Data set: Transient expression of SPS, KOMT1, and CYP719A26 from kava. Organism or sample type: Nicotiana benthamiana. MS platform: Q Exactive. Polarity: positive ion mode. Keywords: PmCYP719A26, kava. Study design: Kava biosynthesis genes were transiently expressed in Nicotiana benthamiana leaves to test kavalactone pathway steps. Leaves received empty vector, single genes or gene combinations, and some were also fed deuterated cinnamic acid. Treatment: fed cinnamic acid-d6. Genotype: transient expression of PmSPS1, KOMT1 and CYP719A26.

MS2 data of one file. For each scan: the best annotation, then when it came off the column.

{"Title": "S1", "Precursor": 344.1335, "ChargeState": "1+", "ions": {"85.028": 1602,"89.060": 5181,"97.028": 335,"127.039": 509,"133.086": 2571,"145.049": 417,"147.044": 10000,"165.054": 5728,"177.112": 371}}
Ion C15H22NO8+, likely [M+NH4]+ of C15H18O8; structure open. Class: Organooxygen compounds. RT 3.8 min.
Candidates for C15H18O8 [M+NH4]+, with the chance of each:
O=C(O)C=Cc1ccc(OC2OC(CO)C(O)C(O)C2O)cc1, p=0.30
Coumaroyl Hexoside, O=C(C=Cc1ccc(O)cc1)OC1OC(CO)C(O)C(O)C1O, p=0.08
O=C(O)C=Cc1ccccc1OC1OC(CO)C(O)C(O)C1O, p=0.05
other, p=0.57
Peak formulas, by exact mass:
85.028 C4H5O2+
89.060 C4H9O2+
127.039 C6H7O3+
133.086 C6H13O3+
145.049 C6H9O4+
147.044 C9H7O2+
165.054 C9H9O3+

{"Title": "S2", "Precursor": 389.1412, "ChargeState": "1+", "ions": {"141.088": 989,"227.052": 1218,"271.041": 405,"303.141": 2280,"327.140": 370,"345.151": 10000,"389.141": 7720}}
Ion C15H26NaO10+, likely [M+Na]+ of C15H26O10; structure open. Class: Fatty Acyls. RT 4.0 min.
Peak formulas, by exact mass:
141.088 C6H14NaO2+
227.052 C8H12NaO6+
271.041 C9H12NaO8+
303.141 C12H24NaO7+ (C3H2O3 lost)
345.151 C14H26NaO8+ (CO2 lost)
389.141 C15H26NaO10+ precursor

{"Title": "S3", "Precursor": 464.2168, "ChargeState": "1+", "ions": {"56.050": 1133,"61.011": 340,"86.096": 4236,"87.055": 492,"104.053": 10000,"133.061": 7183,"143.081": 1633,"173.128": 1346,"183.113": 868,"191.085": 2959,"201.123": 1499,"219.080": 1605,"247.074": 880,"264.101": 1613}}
Ion C18H34N5O7S+, likely [M+H]+ of C18H33N5O7S; structure open. Class: Polypeptides. RT 3.2 min.
Candidates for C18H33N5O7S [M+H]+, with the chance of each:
CCC(C)C(N)C(=O)NC(CO)C(=O)NC(CCSC)C(=O)NC(CC(N)=O)C(=O)O (in silico), p=0.13
other, p=0.87
Peak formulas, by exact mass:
56.050 C3H6N+
86.096 C5H12N+
87.055 C3H7N2O+
104.053 C4H10NS+
133.061 C4H9N2O3+
143.081 C6H11N2O2+
173.128 C8H17N2O2+
183.113 C9H15N2O2+
201.123 C9H17N2O3+
264.101 C9H18N3O4S+

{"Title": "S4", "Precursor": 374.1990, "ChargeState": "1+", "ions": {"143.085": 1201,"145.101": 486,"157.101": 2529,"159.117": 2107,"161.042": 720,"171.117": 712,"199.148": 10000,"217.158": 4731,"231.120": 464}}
Composition C18H32NO5S+; not identified further. Class: Carboxylic acids and derivatives. RT 3.2 min.
Peak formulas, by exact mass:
143.085 C11H11+
145.101 C11H13+
157.101 C12H13+
159.117 C12H15+
161.042 C10H9S+
171.117 C13H15+
199.148 C15H19+
217.158 C15H21O+
231.120 C15H19S+

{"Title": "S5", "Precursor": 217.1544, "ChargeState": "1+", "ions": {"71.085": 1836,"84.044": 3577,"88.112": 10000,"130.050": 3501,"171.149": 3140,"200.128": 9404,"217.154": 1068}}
Ion C10H21N2O3+, likely [M+H]+ of C10H20N2O3; structure open. Class: Carboxylic acids and derivatives. RT 3.6 min.
Candidates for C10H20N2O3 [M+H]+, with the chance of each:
2-amino-5-oxo-5-(pentylamino)pentanoic acid, CCCCCNC(=O)CCC(N)C(=O)O, p=0.17
CC(C)CCNC(=O)CCC(N)C(=O)O (in silico), p=0.08
2-amino-5-(2-methylbutylamino)-5-oxopentanoic acid, CCC(C)CNC(=O)CCC(N)C(=O)O (in silico), p=0.05
other, p=0.70
Peak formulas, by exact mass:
71.085 C5H11+
84.044 C4H6NO+
88.112 C5H14N+
130.050 C5H8NO3+ (C5H13N lost)
171.149 C9H19N2O+ (CH2O2 lost)
200.128 C10H18NO3+ (NH3 lost)
217.154 C10H21N2O3+ precursor

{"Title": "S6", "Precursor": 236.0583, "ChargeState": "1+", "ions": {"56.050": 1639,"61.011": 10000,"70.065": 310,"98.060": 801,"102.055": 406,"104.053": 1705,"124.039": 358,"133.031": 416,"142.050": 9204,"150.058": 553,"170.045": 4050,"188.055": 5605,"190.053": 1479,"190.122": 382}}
Level 3: related to the [M+H]+ ion of Methionine, CSCCC(N)C(=O)O, with +C3H2O3 (+86.0004 Da). So [M+H]+ of C8H13NO5S. The link is tentative. RT 3.3 min.
Peak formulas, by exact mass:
56.050 C3H6N+
61.011 C2H5S+
102.055 C4H8NO2+
104.053 C4H10NS+
133.031 C5H9O2S+
142.050 C6H8NO3+ (C2H6O2S lost)
170.045 C7H8NO4+ (CH6OS lost)
188.055 C7H10NO5+ (CH4S lost)
190.053 C7H12NO3S+ (CH2O2 lost)

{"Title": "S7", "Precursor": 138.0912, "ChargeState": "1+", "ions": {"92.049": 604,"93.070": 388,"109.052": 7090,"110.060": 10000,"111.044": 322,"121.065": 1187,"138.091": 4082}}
C8H12NO+ fits the precursor and fragments; [M+H]+ of C8H11NO. Structure not assigned. RT 3.3 min.
Peak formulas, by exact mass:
92.049 C6H6N+ (C2H6O lost)
109.052 C6H7NO+•
110.060 C6H8NO+ (C2H4 lost)
121.065 C8H9O+ (NH3 lost)
138.091 C8H12NO+ precursor

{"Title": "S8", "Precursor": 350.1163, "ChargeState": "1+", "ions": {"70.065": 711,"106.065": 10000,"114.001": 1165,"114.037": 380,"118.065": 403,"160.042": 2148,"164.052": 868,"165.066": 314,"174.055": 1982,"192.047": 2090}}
Ampicillin, C16H19N3O4S, [M+H]+, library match (level 2). SMILES S1C2C(N=C(O)C(N)c3ccccc3)C(=O)N2C(C(=O)O)C1(C)C Regioisomers cannot be ruled out by MS2. Class: Organoheterocyclic compounds > Lactams. RT 3.9 min.
Peak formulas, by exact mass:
70.065 C4H8N+
106.065 C7H8N+ (*C(N)c1ccccc1)
114.001 C4H4NOS+
114.037 C5H8NS+
118.065 C8H8N+
160.042 C6H10NO2S+
164.052 C9H10NS+
165.066 C8H9N2O2+
174.055 C10H8NO2+
192.047 C10H10NOS+

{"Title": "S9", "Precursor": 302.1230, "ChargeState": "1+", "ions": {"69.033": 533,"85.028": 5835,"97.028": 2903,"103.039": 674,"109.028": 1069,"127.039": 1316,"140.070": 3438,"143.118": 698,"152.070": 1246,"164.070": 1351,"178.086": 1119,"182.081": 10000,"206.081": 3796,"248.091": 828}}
Composition C13H20NO7+; not identified further. RT 3.9 min.
Peak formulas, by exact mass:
69.033 C4H5O+
85.028 C4H5O2+
97.028 C5H5O2+
103.039 C4H7O3+
109.028 C6H5O2+
127.039 C6H7O3+
140.070 C7H10NO2+
152.070 C8H10NO2+
164.070 C9H10NO2+
178.086 C10H12NO2+
182.081 C9H12NO3+
206.081 C11H12NO3+ (C2H8O4 lost)
248.091 C13H14NO4+ (3 H2O lost)

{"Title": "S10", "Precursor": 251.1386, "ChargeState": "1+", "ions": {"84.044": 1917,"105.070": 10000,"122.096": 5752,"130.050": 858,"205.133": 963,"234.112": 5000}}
Ion C13H19N2O3+, likely [M+H]+ of C13H18N2O3; structure open. Class: Carboxylic acids and derivatives. RT 4.1 min.
Candidates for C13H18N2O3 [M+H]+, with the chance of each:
2-amino-5-oxo-5-(2-phenylethylamino)pentanoic acid, NC(CCC(=O)NCCc1ccccc1)C(=O)O (in silico), p=0.23
other, p=0.77
Peak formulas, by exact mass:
84.044 C4H6NO+
105.070 C8H9+
122.096 C8H12N+
130.050 C5H8NO3+
205.133 C12H17N2O+ (CH2O2 lost)
234.112 C13H16NO3+ (NH3 lost)

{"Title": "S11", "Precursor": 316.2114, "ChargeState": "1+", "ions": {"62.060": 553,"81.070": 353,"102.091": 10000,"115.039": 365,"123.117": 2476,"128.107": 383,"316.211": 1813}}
Ion C16H30NO5+, likely [M+H]+ of C16H29NO5; structure open. Class: Fatty Acyls. RT 3.8 min.
Candidates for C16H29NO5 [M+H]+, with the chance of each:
COC(=O)CCC(=O)OCCN1C(C)(C)CC(O)CC1(C)C, p=0.11
CC1(C)CC(OC(=O)CCCC(=O)O)CC(C)(C)N1CCO (in silico), p=0.03
COC(=O)CCC(=O)OC1CC(C)(C)N(CCO)C(C)(C)C1 (in silico), p=0.03
other, p=0.83
Peak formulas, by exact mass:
62.060 C2H8NO+
102.091 C5H12NO+
123.117 C9H15+
316.211 C16H30NO5+ precursor

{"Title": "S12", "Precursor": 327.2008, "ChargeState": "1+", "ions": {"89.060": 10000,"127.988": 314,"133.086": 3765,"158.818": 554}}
Best structure, with high confidence: heptaethylene glycol, OCCOCCOCCOCCOCCOCCOCCO (C14H30O8, [M+H]+). Class: Organooxygen compounds. RT 3.7 min.
Candidates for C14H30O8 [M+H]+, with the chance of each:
heptaethylene glycol, OCCOCCOCCOCCOCCOCCOCCO, p=0.97
other, p=0.03
Peak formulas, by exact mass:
89.060 C4H9O2+ (*CCOCCO)
133.086 C6H13O3+ (*CCOCCOCCO)

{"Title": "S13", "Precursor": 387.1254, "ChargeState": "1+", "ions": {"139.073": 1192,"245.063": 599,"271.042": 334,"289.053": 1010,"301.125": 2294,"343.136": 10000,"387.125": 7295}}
Ion C15H24NaO10+, likely [M+Na]+ of C15H24O10; structure open. RT 3.6 min.
Peak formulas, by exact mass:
139.073 C6H12NaO2+
245.063 C8H14NaO7+
289.053 C9H14NaO9+ (C6H10O lost)
301.125 C12H22NaO7+ (C3H2O3 lost)
343.136 C14H24NaO8+ (CO2 lost)
387.125 C15H24NaO10+ precursor

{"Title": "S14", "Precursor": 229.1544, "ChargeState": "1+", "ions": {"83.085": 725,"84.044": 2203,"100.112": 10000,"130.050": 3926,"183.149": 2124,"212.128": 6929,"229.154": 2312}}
Ion C11H21N2O3+, likely [M+H]+ of C11H20N2O3; structure open. Class: Carboxylic acids and derivatives. RT 3.7 min.
Candidates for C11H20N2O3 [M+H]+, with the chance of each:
2-amino-5-(cyclohexylamino)-5-oxopentanoic acid, NC(CCC(=O)NC1CCCCC1)C(=O)O, p=0.49
other, p=0.51
Peak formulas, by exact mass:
83.085 C6H11+
84.044 C4H6NO+
100.112 C6H14N+
130.050 C5H8NO3+ (C6H13N lost)
183.149 C10H19N2O+ (CH2O2 lost)
212.128 C11H18NO3+ (NH3 lost)
229.154 C11H21N2O3+ precursor

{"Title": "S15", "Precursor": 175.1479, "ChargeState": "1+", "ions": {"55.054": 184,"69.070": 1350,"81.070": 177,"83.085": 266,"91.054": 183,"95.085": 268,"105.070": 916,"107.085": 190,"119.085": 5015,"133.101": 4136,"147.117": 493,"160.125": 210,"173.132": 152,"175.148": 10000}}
Composition C13H19+; not identified further. RT 3.7 min.
Peak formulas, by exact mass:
69.070 C5H9+
83.085 C6H11+ (C7H8 lost)
95.085 C7H11+ (C6H8 lost)
105.070 C8H9+ (C5H10 lost)
119.085 C9H11+ (C4H8 lost)
133.101 C10H13+ (C3H6 lost)
147.117 C11H15+ (C2H4 lost)
175.148 C13H19+ precursor

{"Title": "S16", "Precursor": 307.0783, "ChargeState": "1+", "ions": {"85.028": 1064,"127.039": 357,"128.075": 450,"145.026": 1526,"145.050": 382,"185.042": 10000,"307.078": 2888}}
Ion C13H16NaO7+, likely [M+Na]+ of C13H16O7; structure open. Class: Organooxygen compounds. RT 4.1 min.
Candidates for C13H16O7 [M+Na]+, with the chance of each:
Benzoyl-beta-D-glucoside, O=C(OC1OC(CO)C(O)C(O)C1O)c1ccccc1, p=0.28
Helicin, O=Cc1ccccc1OC1OC(CO)C(O)C(O)C1O, p=0.21
Helicid, O=Cc1ccc(OC2OC(CO)C(O)C(O)C2O)cc1, p=0.04
other, p=0.47
Peak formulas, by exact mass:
85.028 C4H5O2+
145.026 C7H6NaO2+
185.042 C6H10NaO5+
307.078 C13H16NaO7+ precursor

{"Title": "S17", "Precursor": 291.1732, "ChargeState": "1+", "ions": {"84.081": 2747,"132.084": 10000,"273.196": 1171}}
Ion C13H27N2O3S+, likely [M+H]+ of C13H26N2O3S; structure open. Class: Carboxylic acids and derivatives. RT 4.1 min.
Peak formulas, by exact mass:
84.081 C5H10N+
132.084 C6H14NS+

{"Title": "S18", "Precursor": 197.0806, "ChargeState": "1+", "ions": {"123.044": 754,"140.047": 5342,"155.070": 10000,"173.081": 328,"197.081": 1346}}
Composition C10H13O4+; not identified further. Class: Organooxygen compounds. RT 4.0 min.
Peak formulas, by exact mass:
123.044 C7H7O2+ (C3H6O2 lost)
140.047 C7H8O3+•
155.070 C8H11O3+ (C2H2O lost)
197.081 C10H13O4+ precursor

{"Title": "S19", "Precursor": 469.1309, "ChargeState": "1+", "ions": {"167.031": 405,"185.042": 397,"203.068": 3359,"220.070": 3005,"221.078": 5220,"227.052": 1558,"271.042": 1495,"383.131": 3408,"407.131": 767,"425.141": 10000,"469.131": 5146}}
Ion C19H26NaO12+, likely [M+Na]+ of C19H26O12; structure open. RT 3.9 min.
Peak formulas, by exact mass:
167.031 C6H8NaO4+
203.068 C10H12NaO3+
220.070 C10H13NaO4+•
221.078 C10H14NaO4+
227.052 C8H12NaO6+
271.042 C9H12NaO8+
383.131 C16H24NaO9+ (C3H2O3 lost)
407.131 C18H24NaO9+ (CH2O3 lost)
425.141 C18H26NaO10+ (CO2 lost)
469.131 C19H26NaO12+ precursor

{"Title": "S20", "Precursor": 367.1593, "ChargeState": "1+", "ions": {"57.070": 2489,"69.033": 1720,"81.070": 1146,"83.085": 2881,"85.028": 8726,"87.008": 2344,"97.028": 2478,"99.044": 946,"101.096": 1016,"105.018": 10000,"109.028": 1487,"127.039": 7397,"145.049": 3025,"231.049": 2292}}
Ion C15H27O10+, likely [M+H]+ of C15H26O10; structure open. Class: Fatty Acyls. RT 4.1 min.
Peak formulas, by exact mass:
57.070 C4H9+
69.033 C4H5O+
81.070 C6H9+
83.085 C6H11+
85.028 C4H5O2+
87.008 C3H3O3+
97.028 C5H5O2+
99.044 C5H7O2+
101.096 C6H13O+
105.018 C3H5O4+
109.028 C6H5O2+
127.039 C6H7O3+
145.049 C6H9O4+
